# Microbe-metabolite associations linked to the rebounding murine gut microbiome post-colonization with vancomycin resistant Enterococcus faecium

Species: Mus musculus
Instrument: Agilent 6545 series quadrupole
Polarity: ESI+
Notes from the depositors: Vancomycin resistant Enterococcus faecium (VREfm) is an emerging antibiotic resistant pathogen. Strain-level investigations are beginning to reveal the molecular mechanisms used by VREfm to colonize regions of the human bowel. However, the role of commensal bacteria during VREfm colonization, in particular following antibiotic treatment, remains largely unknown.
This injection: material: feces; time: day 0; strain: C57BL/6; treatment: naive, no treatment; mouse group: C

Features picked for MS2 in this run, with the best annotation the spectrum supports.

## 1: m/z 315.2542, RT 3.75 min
81.070: 243 <C6H9+>
95.086: 274 <C7H11+>
109.101: 266 <C8H13+>
123.116: 194 <C9H15+ loss of C9H20O4>
137.132: 108 <C10H17+ loss of C8H18O4>
155.107: 215 <C9H15O2+ loss of C9H20O2>
243.210: 110 <C18H27+ loss of H8O4>
261.221: 244 <C18H29O+ loss of 3 H2O>
279.232: 1000 <C18H31O2+ loss of 2 H2O>
297.243: 138 <C18H33O3+ loss of H2O>
ID: Composition C18H35O4+; not identified further. (p = 1.00)

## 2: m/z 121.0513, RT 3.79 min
40.018: 375 <C2H2N+ loss of C3H3N3>
52.018: 200 <C3H2N+ loss of C2H3N3>
67.029: 1000 <C3H3N2+ loss of C2H2N2>
94.039: 219 <C4H4N3+ loss of HCN>
ID: [M+H]+ of Purine (C5H4N4); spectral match. c1ncc2nc[nH]c2n1. Class: Organoheterocyclic compounds > Imidazopyrimidines.

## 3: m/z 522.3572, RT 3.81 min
104.107: 639 <C5H14NO+>
184.073: 987 <C5H15NO4P+>
504.345: 132 <C26H51NO6P+ loss of H2O>
522.355: 1000 <precursor>
ID: LPC 18:1, C26H52NO7P, [M+H]+; lysophosphatidylcholine by its class-specific fragments.

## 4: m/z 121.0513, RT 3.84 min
40.018: 324 <C2H2N+ loss of C3H3N3>
43.028: 49
52.018: 270 <C3H2N+ loss of C2H3N3>
67.029: 1000 <C3H3N2+ loss of C2H2N2>
94.040: 247 <C4H4N3+ loss of HCN>
ID: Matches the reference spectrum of Purine. Formula C5H4N4, ion [M+H]+, structure [nH]1cnc2cncnc12.

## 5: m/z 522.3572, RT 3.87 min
104.107: 596 <C5H14NO+>
184.073: 1000 <C5H15NO4P+>
504.343: 139 <C26H51NO6P+ loss of H2O>
522.355: 895 <precursor>
ID: Level 3: LPC 18:1 | C26H52NO7P | [M+H]+.

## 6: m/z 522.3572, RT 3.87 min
60.080: 125 <C3H10N+>
86.096: 379 <C5H12N+>
104.107: 540 <C5H14NO+>
125.000: 148 <C2H6O4P+>
166.063: 50 <C5H13NO3P+>
184.073: 1000 <C5H15NO4P+>
ID: LPC 18:1, C26H52NO7P, [M+H]+; lysophosphatidylcholine by its class-specific fragments.

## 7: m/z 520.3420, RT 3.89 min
86.096: 47 <C5H12N+>
104.107: 562 <C5H14NO+>
184.073: 1000 <C5H15NO4P+>
502.329: 124 <C26H49NO6P+ loss of H2O>
520.339: 902 <precursor>
ID: Fragments are those of a lysophosphatidylcholine. Mass fits LPC 18:2, C26H50NO7P, as [M+H]+.

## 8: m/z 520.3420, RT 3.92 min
104.107: 652 <C5H14NO+>
184.073: 1000 <C5H15NO4P+>
502.329: 133 <C26H49NO6P+ loss of H2O>
520.339: 830 <precursor>
ID: Level 3: LPC 18:2 | C26H50NO7P | [M+H]+.

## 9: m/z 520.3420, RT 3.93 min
60.080: 129 <C3H10N+>
86.096: 341 <C5H12N+>
104.107: 563 <C5H14NO+>
124.999: 159 <C2H6O4P+>
166.062: 52 <C5H13NO3P+>
184.073: 1000 <C5H15NO4P+>
ID: LPC 18:2, C26H50NO7P, [M+H]+; lysophosphatidylcholine by its class-specific fragments.

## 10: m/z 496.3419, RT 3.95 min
86.096: 54 <C5H12N+>
104.107: 614 <C5H14NO+>
184.073: 1000 <C5H15NO4P+>
478.328: 134 <C24H49NO6P+ loss of H2O>
496.339: 756 <precursor>
ID: [M+H]+ of LPC 16:0, C24H50NO7P (rule-based lipid annotation).

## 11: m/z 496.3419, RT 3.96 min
57.069: 50 <C4H9+>
60.080: 112 <C3H10N+>
86.096: 413 <C5H12N+>
104.107: 672 <C5H14NO+>
124.999: 198 <C2H6O4P+>
166.062: 62 <C5H13NO3P+>
184.073: 1000 <C5H15NO4P+>
ID: LPC 16:0, C24H50NO7P, [M+H]+; lysophosphatidylcholine by its class-specific fragments.

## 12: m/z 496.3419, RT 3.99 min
57.070: 57 <C4H9+>
60.081: 139 <C3H10N+>
71.085: 47 <C5H11+>
86.096: 457 <C5H12N+>
104.107: 645 <C5H14NO+>
124.999: 243 <C2H6O4P+>
166.062: 59 <C5H13NO3P+>
184.073: 1000 <C5H15NO4P+>
ID: Level 3: LPC 16:0 | C24H50NO7P | [M+H]+.

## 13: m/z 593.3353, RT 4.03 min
180.102: 90 <C10H14NO2+>
301.155: 73 <C17H21N2O3+>
303.170: 338 <C17H23N2O3+>
343.165: 42 <C19H23N2O4+>
344.173: 104 <C19H24N2O4+•>
468.249: 124 <C26H34N3O5+ loss of C7H11NO>
469.256: 60
593.333: 1000 <precursor>
ID: C33H45N4O6+; most likely C33H44N4O6 as [M+H]+. No structure assigned. (p = 0.94).
Possible structures for C33H44N4O6 [M+H]+ (probability): Urobilinogen, CCC1=C(C)C(Cc2[nH]c(Cc3[nH]c(CC4NC(=O)C(C)=C4CC)c(C)c3CCC(=O)O)c(CCC(=O)O)c2C)NC1=O: 62%; CCC1=C(C)C(Cc2[nH]c(Cc3[nH]c(CC4NC(=O)C(CC)=C4C)c(C)c3CCC(=O)O)c(CCC(=O)O)c2C)NC1=O: 6%; none of these: 32%

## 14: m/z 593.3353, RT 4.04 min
124.075: 45 <C7H10NO+>
180.102: 432 <C10H14NO2+>
285.160: 51 <C17H21N2O2+>
301.155: 76 <C17H21N2O3+>
303.170: 47 <C17H23N2O3+>
343.165: 494 <C19H23N2O4+>
344.173: 1000 <C19H24N2O4+•>
345.179: 83
468.249: 97 <C26H34N3O5+ loss of C7H11NO>
ID: C33H45N4O6+; most likely C33H44N4O6 as [M+H]+. No structure assigned. (p = 0.99).
Possible structures for C33H44N4O6 [M+H]+ (probability): Urobilinogen, CCC1=C(C)C(Cc2[nH]c(Cc3[nH]c(CC4NC(=O)C(C)=C4CC)c(C)c3CCC(=O)O)c(CCC(=O)O)c2C)NC1=O: 56%; CCC=C(C)C(Cc1[nH]c(C=C2N=C(CC3NC(=O)C(C)=C3CC)C(C)=C2CCC(=O)O)c(CCC(=O)O)c1C)NC=O: 5%; none of these: 39%

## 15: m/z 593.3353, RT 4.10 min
180.102: 321 <C10H14NO2+>
285.160: 48 <C17H21N2O2+>
343.165: 481 <C19H23N2O4+>
344.173: 1000 <C19H24N2O4+•>
345.178: 69
468.249: 86 <C26H34N3O5+ loss of C7H11NO>
ID: C33H45N4O6+; most likely C33H44N4O6 as [M+H]+. No structure assigned. Class: Tetrapyrroles and derivatives. (p = 0.99).
Possible structures for C33H44N4O6 [M+H]+ (probability): Urobilinogen, CCC1=C(C)C(Cc2[nH]c(Cc3[nH]c(CC4NC(=O)C(C)=C4CC)c(C)c3CCC(=O)O)c(CCC(=O)O)c2C)NC1=O: 56%; CCC=C(C)C(Cc1[nH]c(C=C2N=C(CC3NC(=O)C(C)=C3CC)C(C)=C2CCC(=O)O)c(CCC(=O)O)c1C)NC=O: 5%; none of these: 39%

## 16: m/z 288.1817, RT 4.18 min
41.038: 190 <C3H5+>
43.017: 210 <C2H3O+>
43.054: 1000 <C3H7+>
55.054: 612 <C4H7+>
67.055: 548 <C5H7+>
69.070: 441 <C5H9+>
71.085: 184 <C5H11+>
79.054: 447 <C6H7+>
83.048: 265
93.069: 404 <C7H9+ loss of C7H17NO5>
ID: Composition C14H26NO5+; not identified further. (p = 0.91)

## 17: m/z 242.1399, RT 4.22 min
76.039: 198 <C2H6NO2+ loss of C10H14O2>
83.049: 61 <C5H7O+ loss of C7H13NO3>
107.085: 120 <C8H11+ loss of C4H9NO4>
121.101: 189 <C9H13+ loss of C3H7NO4>
139.111: 289 <C9H15O+ loss of C3H5NO3>
149.096: 261 <C10H13O+ loss of C2H7NO3>
167.107: 1000 <C10H15O2+ loss of C2H5NO2>
196.133: 160 <C11H18NO2+ loss of CH2O2>
224.128: 177 <C12H18NO3+ loss of H2O>
242.139: 234 <precursor>
ID: C12H20NO4+; most likely C12H19NO4 as [M+H]+. No structure assigned. Class: Carboxylic acids and derivatives. (p = 0.82)

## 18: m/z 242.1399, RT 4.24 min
41.038: 297 <C3H5+>
43.018: 516 <C2H3O+ loss of C10H17NO3>
55.054: 798 <C4H7+ loss of C8H13NO4>
57.033: 337 <C3H5O+ loss of C9H15NO3>
69.033: 393 <C4H5O+ loss of C8H15NO3>
79.054: 664 <C6H7+ loss of C6H13NO4>
81.070: 622 <C6H9+ loss of C6H11NO4>
83.049: 1000 <C5H7O+ loss of C7H13NO3>
91.054: 406 <C7H7+ loss of C5H13NO4>
93.069: 400 <C7H9+ loss of C5H11NO4>
ID: Tentative composition C12H20NO4+. (p = 0.78)

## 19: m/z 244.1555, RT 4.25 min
76.039: 115 <C2H6NO2+ loss of C10H16O2>
109.101: 140 <C8H13+ loss of C4H9NO4>
123.117: 1000 <C9H15+ loss of C3H7NO4>
127.112: 55 <C8H15O+ loss of C4H7NO3>
151.111: 147 <C10H15O+ loss of C2H7NO3>
169.122: 214 <C10H17O2+ loss of C2H5NO2>
180.139: 49 <C11H18NO+ loss of CH2O2 + H2O>
226.144: 170 <C12H20NO3+ loss of H2O>
226.180: 95
244.154: 177 <precursor>
ID: Composition C12H22NO4+; not identified further. Class: Carboxylic acids and derivatives. (p = 0.99)

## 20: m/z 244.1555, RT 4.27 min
41.038: 206 <C3H5+>
43.017: 107 <C2H3O+>
43.054: 427 <C3H7+>
55.054: 328 <C4H7+ loss of C8H15NO4>
57.069: 111 <C4H9+ loss of C8H13NO4>
67.054: 545 <C5H7+ loss of C7H15NO4>
69.070: 152 <C5H9+ loss of C7H13NO4>
79.054: 272 <C6H7+ loss of C6H15NO4>
81.070: 1000 <C6H9+ loss of C6H13NO4>
95.085: 121 <C7H11+ loss of C5H11NO4>
ID: Composition C12H22NO4+; not identified further. Class: Carboxylic acids and derivatives. (p = 0.99)

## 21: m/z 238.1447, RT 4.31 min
76.039: 266 <C2H6NO2+ loss of C11H14O>
93.069: 207 <C7H9+ loss of C6H11NO3>
107.085: 104 <C8H11+ loss of C5H9NO3>
119.085: 139 <C9H11+ loss of C4H9NO3>
121.101: 1000 <C9H13+ loss of C4H7NO3>
135.116: 540 <C10H15+ loss of C3H5NO3>
145.101: 113 <C11H13+ loss of C2H7NO3>
156.065: 364 <C7H10NO3+ loss of C6H10>
163.111: 491 <C11H15O+ loss of C2H5NO2>
238.143: 180 <precursor>
ID: Composition C13H20NO3+; not identified further. Class: Carboxylic acids and derivatives. (p = 0.99)

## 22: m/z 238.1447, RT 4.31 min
43.054: 152 <C3H7+ loss of C10H13NO3>
55.017: 139 <C3H3O+ loss of C10H17NO2>
76.039: 208 <C2H6NO2+ loss of C11H14O>
93.069: 859 <C7H9+ loss of C6H11NO3>
105.070: 186 <C8H9+ loss of C5H11NO3>
107.085: 451 <C8H11+ loss of C5H9NO3>
119.085: 292 <C9H11+ loss of C4H9NO3>
121.101: 1000 <C9H13+ loss of C4H7NO3>
135.117: 506 <C10H15+ loss of C3H5NO3>
163.111: 124 <C11H15O+ loss of C2H5NO2>
ID: Composition C13H20NO3+; not identified further. (p = 0.99)

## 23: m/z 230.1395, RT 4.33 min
76.039: 91 <C2H6NO2+ loss of C9H14O2>
99.080: 1000 <C6H11O+ loss of C5H9NO3>
109.101: 272 <C8H13+ loss of C3H7NO4>
137.095: 71 <C9H13O+ loss of C2H7NO3>
155.106: 95 <C9H15O2+ loss of C2H5NO2>
156.065: 82 <C7H10NO3+ loss of C4H10O>
166.122: 59 <C10H16NO+ loss of CH2O2 + H2O>
212.128: 279 <C11H18NO3+ loss of H2O>
212.163: 69
230.138: 469 <precursor>
ID: Composition C11H20NO4+; not identified further. Class: Carboxylic acids and derivatives. (p = 1.00)

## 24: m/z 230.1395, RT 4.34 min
67.054: 102 <C5H7+ loss of C6H13NO4>
69.069: 51 <C5H9+ loss of C6H11NO4>
76.039: 92 <C2H6NO2+ loss of C9H14O2>
81.070: 381 <C6H9+ loss of C5H11NO4>
99.080: 1000 <C6H11O+ loss of C5H9NO3>
109.101: 648 <C8H13+ loss of C3H7NO4>
ID: Composition C11H20NO4+; not identified further. Class: Carboxylic acids and derivatives. (p = 1.00)

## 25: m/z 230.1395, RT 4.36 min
76.039: 85 <C2H6NO2+ loss of C9H14O2>
81.069: 49 <C6H9+ loss of C5H11NO4>
99.080: 1000 <C6H11O+ loss of C5H9NO3>
109.101: 261 <C8H13+ loss of C3H7NO4>
137.096: 65 <C9H13O+ loss of C2H7NO3>
155.106: 80 <C9H15O2+ loss of C2H5NO2>
156.065: 72 <C7H10NO3+ loss of C4H10O>
166.122: 52 <C10H16NO+ loss of CH2O2 + H2O>
212.128: 286 <C11H18NO3+ loss of H2O>
230.138: 466 <precursor>
ID: Composition C11H20NO4+; not identified further. Class: Carboxylic acids and derivatives. (p = 1.00)

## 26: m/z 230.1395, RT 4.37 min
67.054: 101 <C5H7+ loss of C6H13NO4>
69.069: 46 <C5H9+ loss of C6H11NO4>
76.039: 104 <C2H6NO2+ loss of C9H14O2>
81.069: 375 <C6H9+ loss of C5H11NO4>
95.085: 43 <C7H11+ loss of C4H9NO4>
99.080: 1000 <C6H11O+ loss of C5H9NO3>
109.101: 753 <C8H13+ loss of C3H7NO4>
137.096: 60 <C9H13O+ loss of C2H7NO3>
166.123: 43 <C10H16NO+ loss of CH2O2 + H2O>
ID: Composition C11H20NO4+; not identified further. (p = 1.00)

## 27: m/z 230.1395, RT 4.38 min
41.038: 180 <C3H5+ loss of C8H15NO4>
43.018: 94 <C2H3O+ loss of C9H17NO3>
43.053: 386 <C3H7+ loss of C8H13NO4>
55.054: 253 <C4H7+ loss of C7H13NO4>
67.054: 607 <C5H7+ loss of C6H13NO4>
69.069: 139 <C5H9+ loss of C6H11NO4>
79.054: 214 <C6H7+ loss of C5H13NO4>
81.069: 1000 <C6H9+ loss of C5H11NO4>
99.080: 87 <C6H11O+ loss of C5H9NO3>
109.101: 123 <C8H13+ loss of C3H7NO4>
ID: Composition C11H20NO4+; not identified further. Class: Carboxylic acids and derivatives. (p = 1.00)

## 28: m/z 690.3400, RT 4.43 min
70.065: 193 <C4H8N+>
116.070: 85 <C5H10NO2+>
213.123: 1000 <C10H17N2O3+>
248.095: 53
281.095: 48
283.111: 49
301.121: 100
311.106: 90
329.116: 205
347.127: 61
ID: Composition C30H52N5O11S+; not identified further. (p = 0.91)

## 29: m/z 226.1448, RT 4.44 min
69.069: 84 <C5H9+ loss of C7H11NO3>
76.039: 460 <C2H6NO2+ loss of C10H14O>
107.085: 73 <C8H11+ loss of C4H9NO3>
109.101: 1000 <C8H13+ loss of C4H7NO3>
123.116: 381 <C9H15+ loss of C3H5NO3>
151.111: 193 <C10H15O+ loss of C2H5NO2>
158.081: 135 <C7H12NO3+ loss of C5H8>
170.080: 109 <C8H12NO3+ loss of C4H8>
180.138: 231 <C11H18NO+ loss of CH2O2>
226.144: 430 <precursor>
ID: Composition C12H20NO3+; not identified further. Class: Carboxylic acids and derivatives. (p = 1.00)

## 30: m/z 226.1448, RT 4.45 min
43.054: 64 <C3H7+ loss of C9H13NO3>
55.054: 50 <C4H7+ loss of C8H13NO3>
67.054: 193 <C5H7+ loss of C7H13NO3>
69.070: 130 <C5H9+ loss of C7H11NO3>
76.039: 230 <C2H6NO2+ loss of C10H14O>
81.069: 240 <C6H9+ loss of C6H11NO3>
107.086: 62 <C8H11+ loss of C4H9NO3>
109.101: 1000 <C8H13+ loss of C4H7NO3>
123.116: 210 <C9H15+ loss of C3H5NO3>
ID: Composition C12H20NO3+; not identified further. (p = 1.00)
